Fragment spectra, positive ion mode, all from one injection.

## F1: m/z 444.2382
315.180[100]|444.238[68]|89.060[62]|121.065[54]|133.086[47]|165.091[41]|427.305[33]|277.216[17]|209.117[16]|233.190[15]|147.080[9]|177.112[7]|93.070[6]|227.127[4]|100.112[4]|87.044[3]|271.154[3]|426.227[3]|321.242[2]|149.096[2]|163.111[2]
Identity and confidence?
Best ion formula, uncertain: C25H34NO6+. (p = 0.84). It comes off at 613 s.
Annotated peaks: m/z 444.238 C25H34NO6+ (precursor); m/z 315.180 C16H27O6+; m/z 277.216 C18H29O2+; m/z 233.190 C16H25O+; m/z 227.127 C12H19O4+; m/z 209.117 C12H17O3+; m/z 165.091 C10H13O2+; m/z 147.080 C10H11O+; m/z 121.065 C8H9O+; m/z 100.112 C6H14N+; m/z 93.070 C7H9+

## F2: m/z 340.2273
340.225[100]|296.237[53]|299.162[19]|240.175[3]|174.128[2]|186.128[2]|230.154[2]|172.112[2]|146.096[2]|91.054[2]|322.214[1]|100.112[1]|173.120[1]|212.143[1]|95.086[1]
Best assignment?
The ion is C22H30NO2+. (p = 0.95). It comes off at 612 s.
Candidates for C22H29NO2 [M+H]+, with the chance of each: 12% CC(C=CC1=C(C)CCCC1(C)C)=CC=CC(C)=CC1=NOC(=O)C1; 3% CCc1cccc(C=CC2C3CCCCC3CC3C(=O)OC(C)C32)n1; 3% C=CCCCCC1=CC2CCCC(C1)N2C(=O)OCc1ccccc1; 82% not listed
Annotated peaks: m/z 340.225 C22H30NO2+ (precursor); m/z 296.237 C21H30N+ (CO2 lost); m/z 240.175 C17H22N+; m/z 186.128 C13H16N+; m/z 174.128 C12H16N+

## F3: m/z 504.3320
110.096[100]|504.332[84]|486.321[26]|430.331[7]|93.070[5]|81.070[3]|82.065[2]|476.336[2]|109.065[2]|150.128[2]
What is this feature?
The ion is C29H46NO6+. (p = 0.99). It comes off at 612 s.
Annotated peaks: m/z 504.332 C29H46NO6+ (precursor); m/z 486.321 C29H44NO5+ (H2O lost); m/z 430.331 C27H44NO3+ (C2H2O3 lost); m/z 110.096 C7H12N+; m/z 93.070 C7H9+

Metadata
Source given for the study: environmental samples
Mass spectrometer: Q Exactive
Extract: solid phase extraction (PPL), methanol
Method: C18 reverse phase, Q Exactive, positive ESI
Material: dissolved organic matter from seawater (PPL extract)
Dataset: Lab ETNP 2017 and 2018
Accession: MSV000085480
